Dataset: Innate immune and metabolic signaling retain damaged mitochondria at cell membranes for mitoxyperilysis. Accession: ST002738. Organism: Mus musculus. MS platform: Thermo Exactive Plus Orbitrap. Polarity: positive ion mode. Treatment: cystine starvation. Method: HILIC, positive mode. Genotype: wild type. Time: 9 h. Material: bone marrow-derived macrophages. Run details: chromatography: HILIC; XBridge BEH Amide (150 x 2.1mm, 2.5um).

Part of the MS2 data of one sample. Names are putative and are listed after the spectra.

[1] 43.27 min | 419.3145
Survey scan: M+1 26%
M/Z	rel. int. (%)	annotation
57.070	51	C4H9+
71.086	100	C5H11+
85.101	50	C6H13+
149.023	92	C8H5O3+
[2] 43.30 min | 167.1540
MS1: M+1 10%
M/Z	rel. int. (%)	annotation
107.086	1	C8H11+ (C2H8N2 lost)
110.084	1
111.092	1	C6H11N2+ (C4H8 lost)
121.101	1	C9H13+ (CH6N2 lost)
167.154	100	precursor
[3] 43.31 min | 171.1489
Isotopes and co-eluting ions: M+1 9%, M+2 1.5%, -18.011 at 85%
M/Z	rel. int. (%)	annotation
55.054	5	C4H7+ (C5H12N2O lost)
72.044	60	C3H6NO+ (C6H13N lost)
83.085	16	C6H11+ (C3H8N2O lost)
89.071	86	C3H9N2O+ (C6H10 lost)
111.092	3
112.095	8
171.149	100	precursor
[4] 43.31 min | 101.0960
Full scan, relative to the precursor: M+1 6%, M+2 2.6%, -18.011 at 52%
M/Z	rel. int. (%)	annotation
53.003	7
55.055	25	C4H7+ (C2H6O lost)
57.070	100	C4H9+ (C2H4O lost)
59.049	4	C3H7O+ (C3H6 lost)
59.061	16
60.045	8
[5] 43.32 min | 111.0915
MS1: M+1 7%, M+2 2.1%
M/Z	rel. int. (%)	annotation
55.018	1
55.055	2	C4H7+ (C2H4N2 lost)
68.050	4	C4H6N+ (C2H5N lost)
68.997	8
69.070	4	C5H9+ (CH2N2 lost)
70.065	9	C4H8N+ (C2H3N lost)
83.060	1	C4H7N2+ (C2H4 lost)
93.070	1
96.068	2
97.895	1
111.092	100	precursor
[6] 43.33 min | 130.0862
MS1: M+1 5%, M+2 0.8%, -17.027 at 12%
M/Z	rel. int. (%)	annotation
86.006	14
88.076	4	C4H10NO+ (C2H2O lost)
88.112	6
89.060	100	C4H9O2+ (C2H3N lost)
[7] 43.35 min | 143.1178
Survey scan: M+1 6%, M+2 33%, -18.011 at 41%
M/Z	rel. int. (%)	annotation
55.054	1	C4H7+ (C3H8N2O lost)
57.070	1	C4H9+ (C3H6N2O lost)
59.061	4	C2H7N2+ (C5H8O lost)
71.060	5	C3H7N2+ (C4H8O lost)
72.081	2	C4H10N+ (C3H5NO lost)
84.081	4	C5H10N+ (C2H5NO lost)
85.065	1
96.081	3	C6H10N+ (CH5NO lost)
97.065	1	C6H9O+ (CH6N2 lost)
100.112	1
102.091	3	C5H12NO+ (C2H3N lost)
125.107	22	C7H13N2+ (H2O lost)
143.118	100	precursor
[8] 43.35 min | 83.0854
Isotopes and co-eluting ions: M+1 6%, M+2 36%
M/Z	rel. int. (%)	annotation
53.003	3
53.039	3
55.055	100	C4H7+ (C2H4 lost)
56.050	5
83.085	8	precursor

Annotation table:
1 (419.3145): Level 4: C26H43O4+.
2 (167.1540): The ion is C10H19N2+.
3 (171.1489): C9H19N2O+; most likely C9H18N2O as [M+H]+. No structure assigned. Confidence 0.91.
Structure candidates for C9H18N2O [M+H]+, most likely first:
3-Cyclohexyl-1,1-dimethylurea, CN(C)C(=O)NC1CCCCC1: 0.28
none of these: 0.72
4 (101.0960): C6H13O+; most likely C6H12O as [M+H]+. No structure assigned. Likely class: Organooxygen compounds.
Structure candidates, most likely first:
n-Butyl vinyl ether, C=COCCCC as [M+H]+: 0.16
2-Butoxyethanol, CCCCOCCO as [M+H-H2O]+: 0.04
1-ethenoxy-2-methylpropane, C=COCC(C)C as [M+H]+: 0.04
3-methylpentanal, CCC(C)CC=O as [M+H]+: 0.03
3,3-Dimethylbutyraldehyde, CC(C)(C)CC=O as [M+H]+: 0.03
none of these: 0.70
5 (111.0915): The ion is C6H11N2+. Confidence 0.97.
6 (130.0862): The ion is C6H12NO2+.
7 (143.1178): The ion is C7H15N2O+. Confidence 0.92.
8 (83.0854): The ion is C6H11+.
